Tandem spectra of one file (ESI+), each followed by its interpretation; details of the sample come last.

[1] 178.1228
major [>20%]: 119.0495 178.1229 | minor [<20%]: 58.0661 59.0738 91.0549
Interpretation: The ion is C11H16NO+. Likely class: Benzene and substituted derivatives. RT = 6.0 min.
Peak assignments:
58.0661 = C3H8N+
91.0549 = C7H7+ (loss of C4H9NO)
119.0495 = C8H7O+ (loss of C3H9N)
178.1229 = precursor
Chance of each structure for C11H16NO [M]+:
(3-formylphenyl)methyl-trimethylazanium, C[N+](C)(C)Cc1cccc(C=O)c1 (34%)
(2-formylphenyl)methyl-trimethylazanium, C[N+](C)(C)Cc1ccccc1C=O (27%)
trimethyl(phenacyl)azanium, C[N+](C)(C)CC(=O)c1ccccc1 (16%)
(4-formylphenyl)methyl-trimethylazanium, C[N+](C)(C)Cc1ccc(C=O)cc1 (4%)
something else (19%)

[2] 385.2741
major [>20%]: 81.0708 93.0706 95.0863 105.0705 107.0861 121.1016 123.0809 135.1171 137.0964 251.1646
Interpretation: Level 3: related to the [M+H]+ ion of 7-ethenyl-1,4a,7-trimethyl-6-oxo-2,3,4,8,8a,9,10,10a-octahydrophenanthrene-1-carboxylic acid, C=CC1(C)CC2CCC3C(C)(C(=O)O)CCCC3(C)C2=CC1=O, with +C5H8 (+68.0626 Da). Ion C25H37O3+, neutral C25H36O3. Treat the relationship as a lead only. RT = 5.5 min.
Peak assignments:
81.0708 = C6H9+
93.0706 = C7H9+
95.0863 = C7H11+
105.0705 = C8H9+
107.0861 = C8H11+
121.1016 = C9H13+
123.0809 = C8H11O+
135.1171 = C10H15+
137.0964 = C9H13O+

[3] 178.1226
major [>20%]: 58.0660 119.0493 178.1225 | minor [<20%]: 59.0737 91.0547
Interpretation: The ion is C11H16NO+. Likely class: Benzene and substituted derivatives. RT = 5.8 min.
Peak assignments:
58.0660 = C3H8N+
91.0547 = C7H7+ (loss of C4H9NO)
119.0493 = C8H7O+ (loss of C3H9N)
178.1225 = precursor
Chance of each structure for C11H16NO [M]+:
(3-formylphenyl)methyl-trimethylazanium, C[N+](C)(C)Cc1cccc(C=O)c1 (34%)
(2-formylphenyl)methyl-trimethylazanium, C[N+](C)(C)Cc1ccccc1C=O (27%)
trimethyl(phenacyl)azanium, C[N+](C)(C)CC(=O)c1ccccc1 (16%)
(4-formylphenyl)methyl-trimethylazanium, C[N+](C)(C)Cc1ccc(C=O)cc1 (4%)
something else (19%)

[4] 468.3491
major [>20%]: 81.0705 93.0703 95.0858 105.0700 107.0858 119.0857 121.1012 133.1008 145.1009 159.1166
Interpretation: Tentative composition C30H46NO3+. RT = 5.8 min.
Peak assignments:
81.0705 = C6H9+
93.0703 = C7H9+
95.0858 = C7H11+
105.0700 = C8H9+
107.0858 = C8H11+
119.0857 = C9H11+
121.1012 = C9H13+
133.1008 = C10H13+
145.1009 = C11H13+
159.1166 = C12H15+

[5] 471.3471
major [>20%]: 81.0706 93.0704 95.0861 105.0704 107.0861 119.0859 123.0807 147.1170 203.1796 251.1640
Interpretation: Likely formula C30H46O4 ([M+H]+, ion C30H47O4+). Likely class: Prenol lipids. RT = 6.0 min.
Peak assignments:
81.0706 = C6H9+
93.0704 = C7H9+
95.0861 = C7H11+
105.0704 = C8H9+
107.0861 = C8H11+
119.0859 = C9H11+
123.0807 = C8H11O+
147.1170 = C11H15+
203.1796 = C15H23+
251.1640 = C15H23O3+

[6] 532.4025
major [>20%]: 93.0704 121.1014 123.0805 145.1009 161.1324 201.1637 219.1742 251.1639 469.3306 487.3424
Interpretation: The ion is C32H54NO5+. RT = 5.6 min.
Peak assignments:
93.0704 = C7H9+
121.1014 = C9H13+
123.0805 = C8H11O+
145.1009 = C11H13+
161.1324 = C12H17+
201.1637 = C15H21+
219.1742 = C15H23O+
251.1639 = C15H23O3+
469.3306 = C30H45O4+ (loss of C2H9NO)
487.3424 = C30H47O5+ (loss of C2H7N)

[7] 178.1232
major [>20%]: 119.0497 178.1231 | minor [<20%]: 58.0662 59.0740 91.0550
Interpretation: The ion is C11H16NO+. Likely class: Benzene and substituted derivatives. RT = 5.9 min.
Peak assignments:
58.0662 = C3H8N+
91.0550 = C7H7+ (loss of C4H9NO)
119.0497 = C8H7O+ (loss of C3H9N)
178.1231 = precursor
Chance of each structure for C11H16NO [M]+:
(3-formylphenyl)methyl-trimethylazanium, C[N+](C)(C)Cc1cccc(C=O)c1 (34%)
(2-formylphenyl)methyl-trimethylazanium, C[N+](C)(C)Cc1ccccc1C=O (27%)
trimethyl(phenacyl)azanium, C[N+](C)(C)CC(=O)c1ccccc1 (16%)
(4-formylphenyl)methyl-trimethylazanium, C[N+](C)(C)Cc1ccc(C=O)cc1 (4%)
something else (19%)

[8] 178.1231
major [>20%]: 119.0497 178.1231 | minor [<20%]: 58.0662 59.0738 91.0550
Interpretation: The ion is C11H16NO+. Likely class: Benzene and substituted derivatives. RT = 5.5 min.
Peak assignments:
58.0662 = C3H8N+
91.0550 = C7H7+ (loss of C4H9NO)
119.0497 = C8H7O+ (loss of C3H9N)
178.1231 = precursor
Chance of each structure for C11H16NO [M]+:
(3-formylphenyl)methyl-trimethylazanium, C[N+](C)(C)Cc1cccc(C=O)c1 (34%)
(2-formylphenyl)methyl-trimethylazanium, C[N+](C)(C)Cc1ccccc1C=O (27%)
trimethyl(phenacyl)azanium, C[N+](C)(C)CC(=O)c1ccccc1 (16%)
(4-formylphenyl)methyl-trimethylazanium, C[N+](C)(C)Cc1ccc(C=O)cc1 (4%)
something else (19%)

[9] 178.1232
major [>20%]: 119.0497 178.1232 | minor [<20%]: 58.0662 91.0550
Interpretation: The ion is C11H16NO+. Likely class: Benzene and substituted derivatives. RT = 5.5 min.
Peak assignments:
58.0662 = C3H8N+
91.0550 = C7H7+ (loss of C4H9NO)
119.0497 = C8H7O+ (loss of C3H9N)
178.1232 = precursor
Chance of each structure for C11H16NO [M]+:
(3-formylphenyl)methyl-trimethylazanium, C[N+](C)(C)Cc1cccc(C=O)c1 (34%)
(2-formylphenyl)methyl-trimethylazanium, C[N+](C)(C)Cc1ccccc1C=O (27%)
trimethyl(phenacyl)azanium, C[N+](C)(C)CC(=O)c1ccccc1 (16%)
(4-formylphenyl)methyl-trimethylazanium, C[N+](C)(C)Cc1ccc(C=O)cc1 (4%)
something else (19%)

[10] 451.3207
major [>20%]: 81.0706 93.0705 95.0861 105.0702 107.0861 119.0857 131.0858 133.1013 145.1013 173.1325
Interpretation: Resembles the [M+H]+ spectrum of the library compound (CC(=CCCC(C)C1CCC2(C)C3=CCC4C(C)(C)C(=O)CCC4(C)C3CCC12C)C(=O)O, m/z 455.3520); the precursor differs by -H4. That gives C30H42O3 ([M+H]+). Reads as four fewer hydrogens (two more double bonds or rings). The scaffold is a hypothesis. RT = 5.7 min.
Peak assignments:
81.0706 = C6H9+
93.0705 = C7H9+
95.0861 = C7H11+
105.0702 = C8H9+
107.0861 = C8H11+
119.0857 = C9H11+
131.0858 = C10H11+
133.1013 = C10H13+
145.1013 = C11H13+
173.1325 = C13H17+

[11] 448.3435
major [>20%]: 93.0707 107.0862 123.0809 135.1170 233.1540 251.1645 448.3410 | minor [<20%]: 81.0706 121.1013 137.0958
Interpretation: The ion is C27H46NO4+. RT = 5.5 min.
Peak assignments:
81.0706 = C6H9+
93.0707 = C7H9+
107.0862 = C8H11+
121.1013 = C9H13+
123.0809 = C8H11O+
135.1170 = C10H15+
137.0958 = C9H13O+
233.1540 = C15H21O2+
251.1645 = C15H23O3+
448.3410 = precursor

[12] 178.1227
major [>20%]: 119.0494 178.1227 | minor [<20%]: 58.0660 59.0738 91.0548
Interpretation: The ion is C11H16NO+. Likely class: Benzene and substituted derivatives. RT = 5.7 min.
Peak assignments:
58.0660 = C3H8N+
91.0548 = C7H7+ (loss of C4H9NO)
119.0494 = C8H7O+ (loss of C3H9N)
178.1227 = precursor
Chance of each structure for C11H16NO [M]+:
(3-formylphenyl)methyl-trimethylazanium, C[N+](C)(C)Cc1cccc(C=O)c1 (34%)
(2-formylphenyl)methyl-trimethylazanium, C[N+](C)(C)Cc1ccccc1C=O (27%)
trimethyl(phenacyl)azanium, C[N+](C)(C)CC(=O)c1ccccc1 (16%)
(4-formylphenyl)methyl-trimethylazanium, C[N+](C)(C)Cc1ccc(C=O)cc1 (4%)
something else (19%)

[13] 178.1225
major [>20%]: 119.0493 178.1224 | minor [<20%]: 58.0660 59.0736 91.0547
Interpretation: The ion is C11H16NO+. Likely class: Benzene and substituted derivatives. RT = 5.6 min.
Peak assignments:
58.0660 = C3H8N+
91.0547 = C7H7+ (loss of C4H9NO)
119.0493 = C8H7O+ (loss of C3H9N)
178.1224 = precursor
Chance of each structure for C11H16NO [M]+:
(3-formylphenyl)methyl-trimethylazanium, C[N+](C)(C)Cc1cccc(C=O)c1 (34%)
(2-formylphenyl)methyl-trimethylazanium, C[N+](C)(C)Cc1ccccc1C=O (27%)
trimethyl(phenacyl)azanium, C[N+](C)(C)CC(=O)c1ccccc1 (16%)
(4-formylphenyl)methyl-trimethylazanium, C[N+](C)(C)Cc1ccc(C=O)cc1 (4%)
something else (19%)

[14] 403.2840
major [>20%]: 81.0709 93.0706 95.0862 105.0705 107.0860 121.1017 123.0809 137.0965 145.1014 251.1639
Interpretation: The ion is C25H39O4+. RT = 5.5 min.
Peak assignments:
81.0709 = C6H9+
93.0706 = C7H9+
95.0862 = C7H11+
105.0705 = C8H9+
107.0860 = C8H11+
121.1017 = C9H13+
123.0809 = C8H11O+
137.0965 = C9H13O+
145.1014 = C11H13+
251.1639 = C15H23O3+

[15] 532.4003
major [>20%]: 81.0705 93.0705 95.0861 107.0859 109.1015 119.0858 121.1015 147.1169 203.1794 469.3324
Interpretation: Likely formula C32H50O5 ([M+NH4]+, ion C32H54NO5+). RT = 5.5 min.
Peak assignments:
81.0705 = C6H9+
93.0705 = C7H9+
95.0861 = C7H11+
107.0859 = C8H11+
109.1015 = C8H13+
119.0858 = C9H11+
121.1015 = C9H13+
147.1169 = C11H15+
203.1794 = C15H23+
469.3324 = C30H45O4+ (loss of C2H9NO)

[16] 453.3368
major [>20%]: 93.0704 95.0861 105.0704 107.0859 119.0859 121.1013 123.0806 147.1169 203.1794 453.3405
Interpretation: The ion is C30H45O3+. Likely class: Prenol lipids. RT = 6.0 min.
Peak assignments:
93.0704 = C7H9+
95.0861 = C7H11+
105.0704 = C8H9+
107.0859 = C8H11+
119.0859 = C9H11+
121.1013 = C9H13+
123.0806 = C8H11O+
147.1169 = C11H15+
203.1794 = C15H23+
453.3405 = precursor

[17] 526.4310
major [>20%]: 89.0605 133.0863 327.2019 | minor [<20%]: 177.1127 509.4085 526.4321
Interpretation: Likely formula C27H56O8 ([M+NH4]+, ion C27H60NO8+). Likely class: Organooxygen compounds. RT = 5.6 min.
Peak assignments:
327.2019 = C14H31O8+
509.4085 = C27H57O8+ (loss of NH3)
526.4321 = precursor
Chance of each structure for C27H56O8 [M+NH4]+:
CCCCCCCCCCCCCOCCOCCOCCOCCOCCOCCOCCO (19%)
CCCCCCCCCCCC(C)OCCOCCOCCOCCOCCOCCOCCO (in silico) (10%)
something else (71%)

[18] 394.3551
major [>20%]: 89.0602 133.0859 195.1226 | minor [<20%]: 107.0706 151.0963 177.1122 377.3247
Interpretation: Likely formula C21H44O5 ([M+NH4]+, ion C21H48NO5+). Likely class: Organooxygen compounds. RT = 5.6 min.
Peak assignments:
107.0706 = C4H11O3+
151.0963 = C6H15O4+
195.1226 = C8H19O5+
377.3247 = C21H45O5+ (loss of NH3)
Chance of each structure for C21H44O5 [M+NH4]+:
2-[2-[2-(2-tridecoxyethoxy)ethoxy]ethoxy]ethanol, CCCCCCCCCCCCCOCCOCCOCCOCCO (9%)
2-[2-[2-(2-tridecan-7-yloxyethoxy)ethoxy]ethoxy]ethanol, CCCCCCC(CCCCCC)OCCOCCOCCOCCO (6%)
CCCCCCCCCCCC(C)OCCOCCOCCOCCO (in silico) (4%)
something else (81%)

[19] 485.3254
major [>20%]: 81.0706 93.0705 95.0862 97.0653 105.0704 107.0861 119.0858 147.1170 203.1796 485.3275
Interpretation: The ion is C30H45O5+. RT = 5.4 min.
Peak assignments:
81.0706 = C6H9+
93.0705 = C7H9+
95.0862 = C7H11+
97.0653 = C6H9O+
105.0704 = C8H9+
107.0861 = C8H11+
119.0858 = C9H11+
147.1170 = C11H15+
203.1796 = C15H23+
485.3275 = precursor

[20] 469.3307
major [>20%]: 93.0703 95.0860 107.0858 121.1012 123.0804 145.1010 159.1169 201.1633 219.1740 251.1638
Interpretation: The ion is C30H45O4+. Likely class: Prenol lipids. RT = 5.6 min.
Peak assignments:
93.0703 = C7H9+
95.0860 = C7H11+
107.0858 = C8H11+
121.1012 = C9H13+
123.0804 = C8H11O+
145.1010 = C11H13+
159.1169 = C12H15+
201.1633 = C15H21+
219.1740 = C15H23O+
251.1638 = C15H23O3+

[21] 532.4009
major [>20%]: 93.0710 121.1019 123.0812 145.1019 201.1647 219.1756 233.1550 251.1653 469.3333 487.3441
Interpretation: Likely formula C32H50O5 ([M+NH4]+, ion C32H54NO5+). RT = 5.7 min.
Peak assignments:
93.0710 = C7H9+
121.1019 = C9H13+
123.0812 = C8H11O+
145.1019 = C11H13+
201.1647 = C15H21+
219.1756 = C15H23O+
233.1550 = C15H21O2+
251.1653 = C15H23O3+
469.3333 = C30H45O4+ (loss of C2H9NO)
487.3441 = C30H47O5+ (loss of C2H7N)

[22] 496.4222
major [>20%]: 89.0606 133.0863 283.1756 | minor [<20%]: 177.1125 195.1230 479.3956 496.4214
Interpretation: Likely formula C26H54O7 ([M+NH4]+, ion C26H58NO7+). Likely class: Organooxygen compounds. RT = 6.0 min.
Peak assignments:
283.1756 = C12H27O7+
479.3956 = C26H55O7+ (loss of NH3)
496.4214 = precursor
Chance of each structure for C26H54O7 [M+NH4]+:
3,6,9,12,15,18-Hexaoxadotriacontan-1-ol, CCCCCCCCCCCCCCOCCOCCOCCOCCOCCOCCO (30%)
CCCCCCCCCCCCC(C)OCCOCCOCCOCCOCCOCCO (in silico) (7%)
something else (63%)

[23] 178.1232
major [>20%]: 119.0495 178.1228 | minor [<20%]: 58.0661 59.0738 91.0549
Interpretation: The ion is C11H16NO+. Likely class: Benzene and substituted derivatives. RT = 5.9 min.
Peak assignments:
58.0661 = C3H8N+
91.0549 = C7H7+ (loss of C4H9NO)
119.0495 = C8H7O+ (loss of C3H9N)
178.1228 = precursor
Chance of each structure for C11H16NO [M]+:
(3-formylphenyl)methyl-trimethylazanium, C[N+](C)(C)Cc1cccc(C=O)c1 (34%)
(2-formylphenyl)methyl-trimethylazanium, C[N+](C)(C)Cc1ccccc1C=O (27%)
trimethyl(phenacyl)azanium, C[N+](C)(C)CC(=O)c1ccccc1 (16%)
(4-formylphenyl)methyl-trimethylazanium, C[N+](C)(C)Cc1ccc(C=O)cc1 (4%)
something else (19%)

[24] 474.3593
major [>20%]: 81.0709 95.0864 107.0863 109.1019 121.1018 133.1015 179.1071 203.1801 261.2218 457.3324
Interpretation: Likely formula C29H44O4 ([M+NH4]+, ion C29H48NO4+). RT = 5.6 min.
Peak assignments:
81.0709 = C6H9+
95.0864 = C7H11+
107.0863 = C8H11+
109.1019 = C8H13+
121.1018 = C9H13+
133.1015 = C10H13+
179.1071 = C11H15O2+
203.1801 = C15H23+
261.2218 = C18H29O+
457.3324 = C29H45O4+ (loss of NH3)

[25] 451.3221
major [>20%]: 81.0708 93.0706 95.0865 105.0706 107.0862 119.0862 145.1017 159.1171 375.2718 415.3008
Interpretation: The ion is C30H43O3+. RT = 5.9 min.
Peak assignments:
81.0708 = C6H9+
93.0706 = C7H9+
95.0865 = C7H11+
105.0706 = C8H9+
107.0862 = C8H11+
119.0862 = C9H11+
145.1017 = C11H13+
159.1171 = C12H15+
375.2718 = C27H35O+ (loss of C3H8O2)
415.3008 = C30H39O+ (loss of 2 H2O)

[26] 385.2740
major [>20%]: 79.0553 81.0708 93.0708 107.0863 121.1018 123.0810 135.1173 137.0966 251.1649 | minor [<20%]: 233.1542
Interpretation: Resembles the [M+H]+ spectrum of 7-ethenyl-1,4a,7-trimethyl-6-oxo-2,3,4,8,8a,9,10,10a-octahydrophenanthrene-1-carboxylic acid (C=CC1(C)CC2CCC3C(C)(C(=O)O)CCCC3(C)C2=CC1=O, m/z 317.2111); the precursor differs by +C5H8. Formula C25H36O3, [M+H]+. The formula is firmer than the structure. RT = 5.4 min.
Peak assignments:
79.0553 = C6H7+
81.0708 = C6H9+
93.0708 = C7H9+
107.0863 = C8H11+
121.1018 = C9H13+
123.0810 = C8H11O+
135.1173 = C10H15+
137.0966 = C9H13O+

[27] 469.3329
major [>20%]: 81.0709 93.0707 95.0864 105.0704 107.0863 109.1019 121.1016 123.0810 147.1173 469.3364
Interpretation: The ion is C30H45O4+. Likely class: Prenol lipids. RT = 5.5 min.
Peak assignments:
81.0709 = C6H9+
93.0707 = C7H9+
95.0864 = C7H11+
105.0704 = C8H9+
107.0863 = C8H11+
109.1019 = C8H13+
121.1016 = C9H13+
123.0810 = C8H11O+
147.1173 = C11H15+
469.3364 = precursor

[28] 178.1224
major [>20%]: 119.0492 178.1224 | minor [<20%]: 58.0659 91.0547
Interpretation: The ion is C11H16NO+. Likely class: Benzene and substituted derivatives. RT = 5.8 min.
Peak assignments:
58.0659 = C3H8N+
91.0547 = C7H7+ (loss of C4H9NO)
119.0492 = C8H7O+ (loss of C3H9N)
178.1224 = precursor
Chance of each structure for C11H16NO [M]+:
(3-formylphenyl)methyl-trimethylazanium, C[N+](C)(C)Cc1cccc(C=O)c1 (34%)
(2-formylphenyl)methyl-trimethylazanium, C[N+](C)(C)Cc1ccccc1C=O (27%)
trimethyl(phenacyl)azanium, C[N+](C)(C)CC(=O)c1ccccc1 (16%)
(4-formylphenyl)methyl-trimethylazanium, C[N+](C)(C)Cc1ccc(C=O)cc1 (4%)
something else (19%)

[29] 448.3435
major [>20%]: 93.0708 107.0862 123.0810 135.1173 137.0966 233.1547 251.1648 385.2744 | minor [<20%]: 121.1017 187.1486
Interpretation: The ion is C27H46NO4+. RT = 5.5 min.
Peak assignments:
93.0708 = C7H9+
107.0862 = C8H11+
121.1017 = C9H13+
123.0810 = C8H11O+
135.1173 = C10H15+
137.0966 = C9H13O+
187.1486 = C14H19+
233.1547 = C15H21O2+
251.1648 = C15H23O3+
385.2744 = C25H37O3+ (loss of C2H9NO)

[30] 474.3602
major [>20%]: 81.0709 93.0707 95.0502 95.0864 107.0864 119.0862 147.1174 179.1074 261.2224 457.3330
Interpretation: Likely formula C29H44O4 ([M+NH4]+, ion C29H48NO4+). RT = 5.8 min.
Peak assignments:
81.0709 = C6H9+
93.0707 = C7H9+
95.0502 = C6H7O+
95.0864 = C7H11+
107.0864 = C8H11+
119.0862 = C9H11+
147.1174 = C11H15+
179.1074 = C11H15O2+
261.2224 = C18H29O+
457.3330 = C29H45O4+ (loss of NH3)

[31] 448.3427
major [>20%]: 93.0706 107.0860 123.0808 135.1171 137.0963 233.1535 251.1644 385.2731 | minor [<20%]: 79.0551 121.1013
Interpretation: The ion is C27H46NO4+. RT = 5.4 min.
Peak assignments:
79.0551 = C6H7+
93.0706 = C7H9+
107.0860 = C8H11+
121.1013 = C9H13+
123.0808 = C8H11O+
135.1171 = C10H15+
137.0963 = C9H13O+
233.1535 = C15H21O2+
251.1644 = C15H23O3+
385.2731 = C25H37O3+ (loss of C2H9NO)

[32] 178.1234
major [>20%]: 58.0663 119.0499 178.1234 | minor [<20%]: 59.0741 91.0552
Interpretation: The ion is C11H16NO+. Likely class: Benzene and substituted derivatives. RT = 5.7 min.
Peak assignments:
58.0663 = C3H8N+
91.0552 = C7H7+ (loss of C4H9NO)
119.0499 = C8H7O+ (loss of C3H9N)
178.1234 = precursor
Chance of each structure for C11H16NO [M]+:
(3-formylphenyl)methyl-trimethylazanium, C[N+](C)(C)Cc1cccc(C=O)c1 (34%)
(2-formylphenyl)methyl-trimethylazanium, C[N+](C)(C)Cc1ccccc1C=O (27%)
trimethyl(phenacyl)azanium, C[N+](C)(C)CC(=O)c1ccccc1 (16%)
(4-formylphenyl)methyl-trimethylazanium, C[N+](C)(C)Cc1ccc(C=O)cc1 (4%)
something else (19%)

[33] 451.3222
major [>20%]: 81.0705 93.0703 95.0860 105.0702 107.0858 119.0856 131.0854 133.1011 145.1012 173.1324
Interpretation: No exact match. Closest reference: a known compound, CC(=CCCC(C)C1CCC2(C)C3=CCC4C(C)(C)C(=O)CCC4(C)C3CCC12C)C(=O)O ([M+H]+ 455.3520), shifted by -4.0313 (-H4). Likely C30H42O3, observed as [M+H]+. Treat the relationship as a lead only. RT = 5.8 min.
Peak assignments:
81.0705 = C6H9+
93.0703 = C7H9+
95.0860 = C7H11+
105.0702 = C8H9+
107.0858 = C8H11+
119.0856 = C9H11+
131.0854 = C10H11+
133.1011 = C10H13+
145.1012 = C11H13+
173.1324 = C13H17+

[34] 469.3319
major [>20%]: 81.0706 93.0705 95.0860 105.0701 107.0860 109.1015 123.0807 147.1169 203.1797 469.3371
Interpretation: Level 3: C30H44O4 | [M+H]+ | CC1(C(=O)O)CCC2(C)CCC3(C)C(=C2C1)CC(=O)C1C2(C)CCC(=O)C(C)(C)C2CCC13C or isomer. RT = 5.5 min.
Peak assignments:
81.0706 = C6H9+
93.0705 = C7H9+
95.0860 = C7H11+
105.0701 = C8H9+
107.0860 = C8H11+
109.1015 = C8H13+
123.0807 = C8H11O+
147.1169 = C11H15+
469.3371 = precursor

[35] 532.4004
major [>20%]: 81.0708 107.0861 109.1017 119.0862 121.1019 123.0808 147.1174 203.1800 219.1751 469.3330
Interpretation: Likely formula C32H50O5 ([M+NH4]+, ion C32H54NO5+). RT = 5.5 min.
Peak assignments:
81.0708 = C6H9+
107.0861 = C8H11+
109.1017 = C8H13+
119.0862 = C9H11+
121.1019 = C9H13+
123.0808 = C8H11O+
147.1174 = C11H15+
203.1800 = C15H23+
219.1751 = C15H23O+
469.3330 = C30H45O4+ (loss of C2H9NO)

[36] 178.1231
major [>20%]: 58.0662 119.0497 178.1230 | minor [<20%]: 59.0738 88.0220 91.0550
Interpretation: The ion is C11H16NO+. Likely class: Benzene and substituted derivatives. RT = 6.0 min.
Peak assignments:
58.0662 = C3H8N+
91.0550 = C7H7+ (loss of C4H9NO)
119.0497 = C8H7O+ (loss of C3H9N)
178.1230 = precursor
Chance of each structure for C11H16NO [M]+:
(3-formylphenyl)methyl-trimethylazanium, C[N+](C)(C)Cc1cccc(C=O)c1 (34%)
(2-formylphenyl)methyl-trimethylazanium, C[N+](C)(C)Cc1ccccc1C=O (27%)
trimethyl(phenacyl)azanium, C[N+](C)(C)CC(=O)c1ccccc1 (16%)
(4-formylphenyl)methyl-trimethylazanium, C[N+](C)(C)Cc1ccc(C=O)cc1 (4%)
something else (19%)

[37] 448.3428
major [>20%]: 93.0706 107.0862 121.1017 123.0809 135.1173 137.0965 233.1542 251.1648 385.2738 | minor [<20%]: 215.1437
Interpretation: The ion is C27H46NO4+. RT = 5.5 min.
Peak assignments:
93.0706 = C7H9+
107.0862 = C8H11+
121.1017 = C9H13+
123.0809 = C8H11O+
135.1173 = C10H15+
137.0965 = C9H13O+
215.1437 = C15H19O+
233.1542 = C15H21O2+
251.1648 = C15H23O3+
385.2738 = C25H37O3+ (loss of C2H9NO)

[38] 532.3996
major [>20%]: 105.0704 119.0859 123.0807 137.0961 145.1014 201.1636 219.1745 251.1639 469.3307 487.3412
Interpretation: The ion is C32H54NO5+. RT = 5.7 min.
Peak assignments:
105.0704 = C8H9+
119.0859 = C9H11+
123.0807 = C8H11O+
137.0961 = C9H13O+
145.1014 = C11H13+
201.1636 = C15H21+
219.1745 = C15H23O+
251.1639 = C15H23O3+
469.3307 = C30H45O4+ (loss of C2H9NO)
487.3412 = C30H47O5+ (loss of C2H7N)

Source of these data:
Organism or sample type: Globba schomburgkii
Instrument: Q Exactive
Preparation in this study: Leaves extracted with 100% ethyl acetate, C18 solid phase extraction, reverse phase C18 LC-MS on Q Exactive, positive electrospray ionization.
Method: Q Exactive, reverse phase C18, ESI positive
Material: leaves
Extract: ethyl acetate (100%)
Dataset: sdiv ecometabolomics toydataset
